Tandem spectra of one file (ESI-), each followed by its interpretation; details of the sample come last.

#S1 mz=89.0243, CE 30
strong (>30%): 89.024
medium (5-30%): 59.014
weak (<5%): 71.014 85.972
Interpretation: Likely formula C3H6O3 ([M-H]-, ion C3H5O3-). Confidence 0.90. Eluted at 250 s.
Structure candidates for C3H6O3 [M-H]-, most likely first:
- cyclopropane-1,1,2-triol, OC1CC1(O)O: 0.28
- Dihydroxyacetone, O=C(CO)CO: 0.11
- 1,1-dihydroxypropan-2-one, CC(=O)C(O)O: 0.09
- not listed: 0.52
Peaks:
- m/z 59.014 C2H3O2-
- m/z 71.014 C3H3O2-
- m/z 89.024 precursor

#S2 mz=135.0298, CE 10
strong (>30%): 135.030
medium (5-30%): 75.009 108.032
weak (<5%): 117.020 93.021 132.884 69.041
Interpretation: The ion is C4H7O5-. Confidence 0.97. Eluted at 252 s.
Peaks:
- m/z 75.009 C2H3O3-
- m/z 117.020 C4H5O4-
- m/z 135.030 precursor

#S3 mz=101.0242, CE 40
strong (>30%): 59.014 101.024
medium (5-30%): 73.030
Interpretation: The ion is C4H5O3-. Confidence 0.97. Eluted at 253 s.
Peaks:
- m/z 59.014 C2H3O2-
- m/z 73.030 C3H5O2-
- m/z 101.024 precursor

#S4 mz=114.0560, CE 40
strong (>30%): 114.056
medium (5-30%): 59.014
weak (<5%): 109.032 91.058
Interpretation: The ion is C5H8NO2-. Confidence 0.99. Eluted at 260 s.
Peaks:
- m/z 59.014 C2H3O2-
- m/z 114.056 precursor

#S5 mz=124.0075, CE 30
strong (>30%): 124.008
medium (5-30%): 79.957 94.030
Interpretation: C2H7NO3S, seen as [M-H]-; assigned to Taurine, NCCS(=O)(=O)O. Class: Organic sulfonic acids and derivatives. Confidence 0.93. Eluted at 262 s.
Structure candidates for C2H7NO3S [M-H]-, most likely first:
- Taurine, NCCS(=O)(=O)O: 0.93
- dimethylsulfamic acid, CN(C)S(=O)(=O)O: 0.04
- not listed: 0.03

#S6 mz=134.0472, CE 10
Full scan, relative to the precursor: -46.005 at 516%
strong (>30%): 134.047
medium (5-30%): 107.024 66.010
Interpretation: The ion is C5H4N5-. Confidence 1.00. Eluted at 266 s.

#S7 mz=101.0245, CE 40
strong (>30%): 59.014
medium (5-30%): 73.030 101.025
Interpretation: The ion is C4H5O3-. Confidence 1.00. Eluted at 266 s.
Peaks:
- m/z 59.014 C2H3O2-
- m/z 73.030 C3H5O2-
- m/z 101.025 precursor

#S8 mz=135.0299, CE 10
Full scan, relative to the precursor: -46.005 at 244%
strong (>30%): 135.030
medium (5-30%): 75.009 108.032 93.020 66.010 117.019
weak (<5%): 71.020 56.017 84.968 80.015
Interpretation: The ion is C4H7O5-. Confidence 0.97. Eluted at 268 s.
Peaks:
- m/z 75.009 C2H3O3-
- m/z 93.020 C2H5O4-
- m/z 117.019 C4H5O4-
- m/z 135.030 precursor

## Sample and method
Instrument: Thermo Orbitrap Exploris 120
Preparation in this study: Cells extracted with cold 80% methanol, sonicated, dried and reconstituted. HILIC (Z-HILIC) LC with Orbitrap Exploris 120, negative ESI, full scan m/z 70-1050 at 120000 resolution, data-dependent MS2.
Run type: pooled QC
Sample metadata: material: Tumor cells; chromatography: HILIC; Atlantis Premier BEH Z-HILIC Column (2.1 × 100 mm, 1.7 μm)
Project: Metabolic Flux Analysis of Glycolysis and the Pentose Phosphate Pathway Using U-¹³C-Glucose Stable Isotope Tracing in Wild-type and sgTIGAR HT-29 Cl.16E Cells
